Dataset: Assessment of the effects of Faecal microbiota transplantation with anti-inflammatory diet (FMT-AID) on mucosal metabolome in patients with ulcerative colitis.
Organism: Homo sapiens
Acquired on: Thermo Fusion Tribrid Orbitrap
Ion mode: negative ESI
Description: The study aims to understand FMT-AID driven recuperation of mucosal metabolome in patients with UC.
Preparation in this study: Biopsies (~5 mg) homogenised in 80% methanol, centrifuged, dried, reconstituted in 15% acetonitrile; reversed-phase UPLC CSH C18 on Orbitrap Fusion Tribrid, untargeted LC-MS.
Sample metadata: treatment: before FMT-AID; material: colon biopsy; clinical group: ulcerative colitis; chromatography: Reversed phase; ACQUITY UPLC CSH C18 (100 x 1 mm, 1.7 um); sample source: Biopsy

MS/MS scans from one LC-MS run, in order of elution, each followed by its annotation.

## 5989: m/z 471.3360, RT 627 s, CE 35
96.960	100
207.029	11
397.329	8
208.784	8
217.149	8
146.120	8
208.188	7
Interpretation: Not annotated.

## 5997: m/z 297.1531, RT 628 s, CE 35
297.153	100	precursor
183.012	54	C8H7O3S-
184.020	10	C8H8O3S-•
197.028	2	C9H9O3S-
198.035	1
278.220	1
170.004	1
79.957	1
Interpretation: Ion C16H25O3S-, likely [M-H]- of C16H26O3S; structure open. Class: Benzene and substituted derivatives. (p = 1.00).
Ranked candidates for C16H26O3S [M-H]-: 4-decan-3-ylbenzenesulfonic acid, CCCCCCCC(CC)c1ccc(S(=O)(=O)O)cc1, p=0.19; 4-decan-2-ylbenzenesulfonic acid, CCCCCCCCC(C)c1ccc(S(=O)(=O)O)cc1, p=0.07; 4-decylbenzenesulfonic acid, CCCCCCCCCCc1ccc(S(=O)(=O)O)cc1, p=0.05; 4-decan-5-ylbenzenesulfonic acid, CCCCCC(CCCC)c1ccc(S(=O)(=O)O)cc1, p=0.04; C10-LAS, CCCCCCC(CCC)c1ccc(S(=O)(=O)O)cc1, p=0.04; other, p=0.61

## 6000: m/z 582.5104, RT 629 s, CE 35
536.504	100	C34H66NO3-
280.264	78	C18H34NO-
237.222	42	C16H29O-
254.249	18	C16H32NO-
255.233	13	C16H31O2-
296.259	12	C18H34NO2-
263.238	12	C18H31O-
191.912	8
215.975	8
558.565	7
160.014	7
394.463	7
243.885	7
248.029	6
Interpretation: Composition C35H68NO5-; not identified further. Class: Sphingolipids. (p = 1.00)

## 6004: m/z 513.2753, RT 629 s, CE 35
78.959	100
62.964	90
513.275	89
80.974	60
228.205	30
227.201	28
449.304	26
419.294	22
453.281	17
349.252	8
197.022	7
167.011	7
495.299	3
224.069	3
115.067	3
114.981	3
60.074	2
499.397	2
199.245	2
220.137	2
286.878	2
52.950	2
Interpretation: No annotation.

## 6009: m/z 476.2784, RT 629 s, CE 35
279.233	100	C18H31O2-
78.959	11	O3P-
476.279	10	precursor
140.011	3
214.048	3
149.984	3
149.975	2
Interpretation: [M-H]- of LPE 18:2, C23H44NO7P (rule-based lipid annotation). The chain is known only by its carbons and double bonds.

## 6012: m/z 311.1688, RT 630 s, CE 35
311.168	100	precursor
183.012	50	C8H7O3S-
184.020	8	C8H8O3S-•
197.028	2	C9H9O3S-
249.222	1
170.004	1
198.035	1
Interpretation: Ion C17H27O3S-, likely [M-H]- of C17H28O3S; structure open. Class: Benzene and substituted derivatives. (p = 0.99).
Ranked candidates for C17H28O3S [M-H]-: 4-undecan-3-ylbenzenesulfonic acid, CCCCCCCCC(CC)c1ccc(S(=O)(=O)O)cc1, p=0.13; 4-undecan-6-ylbenzenesulfonic acid, CCCCCC(CCCCC)c1ccc(S(=O)(=O)O)cc1, p=0.11; C11-LAS, CCCCCCC(CCCC)c1ccc(S(=O)(=O)O)cc1, p=0.07; 4-undecan-2-ylbenzenesulfonic acid, CCCCCCCCCC(C)c1ccc(S(=O)(=O)O)cc1, p=0.07; other, p=0.62

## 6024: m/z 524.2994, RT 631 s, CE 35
152.996	100	C3H6O5P-
78.959	31	O3P-
437.267	25	C21H42O7P-
327.233	11
524.302	8	precursor
283.243	4
96.969	3
171.006	3	C3H8O6P-
283.264	2	C18H35O2-
Interpretation: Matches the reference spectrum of LPS 18:0: C24H48NO9P, ion [M-H]-. Belongs to lysophosphatidylserine.

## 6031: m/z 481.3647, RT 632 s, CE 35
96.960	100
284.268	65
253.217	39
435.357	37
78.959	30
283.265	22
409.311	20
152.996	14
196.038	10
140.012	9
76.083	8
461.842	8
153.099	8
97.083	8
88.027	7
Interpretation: No confident match or formula.

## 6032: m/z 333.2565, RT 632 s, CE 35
80.974	100	H2O3P-
333.256	69	precursor
78.959	13	O3P-
62.964	5
265.148	3
96.960	3
Interpretation: Ion C18H38O3P-, likely [M-H]- of C18H39O3P; structure open. (p = 0.95).
Ranked candidates for C18H39O3P [M-H]-: CCCCCCCCCCCCCCCCCCO[PH](=O)O, p=0.29; octadecan-3-yl dihydrogen phosphite, CCCCCCCCCCCCCCCC(CC)OP(O)O, p=0.03; CC(C)CCCCCCCCCCCCCCCOP(O)O (in silico), p=0.03; other, p=0.65

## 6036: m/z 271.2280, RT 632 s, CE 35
271.228	100	precursor
225.222	7	C15H29O-
99.081	5	C6H11O-
155.143	5	C10H19O-
62.071	4
203.053	3
132.139	3
64.981	3
Interpretation: Composition C16H31O3-; not identified further. Class: Fatty Acyls. (p = 0.97)

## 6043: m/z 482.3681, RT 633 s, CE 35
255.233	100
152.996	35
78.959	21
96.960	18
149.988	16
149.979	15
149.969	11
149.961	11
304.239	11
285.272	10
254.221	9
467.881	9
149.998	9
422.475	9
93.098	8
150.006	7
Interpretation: Unknown.

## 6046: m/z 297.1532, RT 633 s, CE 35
297.153	100	precursor
183.012	53	C8H7O3S-
184.020	8	C8H8O3S-•
183.139	6	C11H19O2-
197.028	2	C9H9O3S-
170.004	1
198.035	1
279.232	1
185.118	1
79.957	1
Interpretation: Ion C16H25O3S-, likely [M-H]- of C16H26O3S; structure open. Class: Benzene and substituted derivatives. (p = 0.99).
Ranked candidates for C16H26O3S [M-H]-: 4-decan-3-ylbenzenesulfonic acid, CCCCCCCC(CC)c1ccc(S(=O)(=O)O)cc1, p=0.19; 4-decan-2-ylbenzenesulfonic acid, CCCCCCCCC(C)c1ccc(S(=O)(=O)O)cc1, p=0.07; 4-decylbenzenesulfonic acid, CCCCCCCCCCc1ccc(S(=O)(=O)O)cc1, p=0.05; 4-decan-5-ylbenzenesulfonic acid, CCCCCC(CCCC)c1ccc(S(=O)(=O)O)cc1, p=0.04; C10-LAS, CCCCCCC(CCC)c1ccc(S(=O)(=O)O)cc1, p=0.04; other, p=0.61

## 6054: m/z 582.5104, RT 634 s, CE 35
536.505	100	C34H66NO3-
280.265	58	C18H34NO-
237.222	35	C16H29O-
254.249	12	C16H32NO-
263.238	11	C18H31O-
255.233	11	C16H31O2-
506.493	6	C33H64NO2-
146.091	6
253.254	6	C17H33O-
365.019	6
96.959	6
78.017	6
231.805	5
555.930	5
320.704	5
115.031	5
513.158	5
78.039	5
58.074	5
113.860	5
78.088	4
Interpretation: Composition C35H68NO5-; not identified further. Class: Sphingolipids. (p = 1.00)

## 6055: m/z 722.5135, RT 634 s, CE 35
303.233	100	C20H31O2-
78.959	16	O3P-
436.283	15	C21H43NO6P-
259.243	9	C19H31-
140.011	9	C2H7NO4P-
722.513	7	precursor
196.038	5	C5H11NO5P-
418.272	5	C21H41NO5P-
59.014	5	C2H3O2-
239.238	5	C16H31O-
205.196	3
Interpretation: Ion C41H73NO7P-, likely [M-H]- of C41H74NO7P; structure open. Class: Glycerophospholipids. (p = 1.00)

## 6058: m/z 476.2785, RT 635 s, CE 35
279.233	100	C18H31O2-
476.278	9	precursor
311.169	7
78.959	5	O3P-
214.048	3
Interpretation: lysophosphatidylethanolamine; LPE 18:2; C23H44NO7P; [M-H]-.

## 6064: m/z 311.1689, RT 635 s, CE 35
311.168	100	precursor
183.012	48	C8H7O3S-
184.020	7	C8H8O3S-•
197.028	2	C9H9O3S-
170.004	1
79.957	1
149.097	1
Interpretation: Ion C17H27O3S-, likely [M-H]- of C17H28O3S; structure open. Class: Benzene and substituted derivatives. (p = 0.99).
Ranked candidates for C17H28O3S [M-H]-: 4-undecan-3-ylbenzenesulfonic acid, CCCCCCCCC(CC)c1ccc(S(=O)(=O)O)cc1, p=0.13; 4-undecan-6-ylbenzenesulfonic acid, CCCCCC(CCCCC)c1ccc(S(=O)(=O)O)cc1, p=0.11; C11-LAS, CCCCCCC(CCCC)c1ccc(S(=O)(=O)O)cc1, p=0.07; 4-undecan-2-ylbenzenesulfonic acid, CCCCCCCCCC(C)c1ccc(S(=O)(=O)O)cc1, p=0.07; other, p=0.62

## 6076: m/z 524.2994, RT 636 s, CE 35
152.996	100	C3H6O5P-
78.959	34	O3P-
437.267	22	C21H42O7P-
327.233	11
524.302	6	precursor
283.243	4
96.969	3
171.006	3	C3H8O6P-
Interpretation: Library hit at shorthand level: LPS 18:0 | C24H48NO9P | [M-H]-. Branching and the place of the chain on the backbone are not determined. Belongs to lysophosphatidylserine.

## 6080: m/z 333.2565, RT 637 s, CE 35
80.974	100	H2O3P-
333.256	70	precursor
78.959	13	O3P-
62.964	5
96.960	3
265.148	3
Interpretation: Ion C18H38O3P-, likely [M-H]- of C18H39O3P; structure open. (p = 0.95).
Ranked candidates for C18H39O3P [M-H]-: CCCCCCCCCCCCCCCCCCO[PH](=O)O, p=0.29; octadecan-3-yl dihydrogen phosphite, CCCCCCCCCCCCCCCC(CC)OP(O)O, p=0.03; CC(C)CCCCCCCCCCCCCCCOP(O)O (in silico), p=0.03; other, p=0.65

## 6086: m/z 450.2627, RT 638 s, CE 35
253.217	100	C16H29O2-
450.264	8	precursor
281.248	4
78.959	4
282.252	4
214.049	3
140.011	2
Interpretation: lysophosphatidylethanolamine; LPE 16:1; C21H42NO7P; [M-H]-.

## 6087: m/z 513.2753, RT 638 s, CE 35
513.275	100	precursor
78.959	86	O3P-
62.964	78
80.974	62	H2O3P-
419.293	25	C22H44O5P-
449.303	22
228.204	11
227.201	11	C14H27O2-
349.251	9	C18H38O4P-
453.281	8
167.011	7	C4H8O5P-
197.022	7
61.988	5
253.217	4	C16H29O2-
225.772	3
57.030	2
165.919	2
65.016	2
352.894	2
406.395	2
159.927	2
Interpretation: The ion is best explained as C23H47O8P2-.
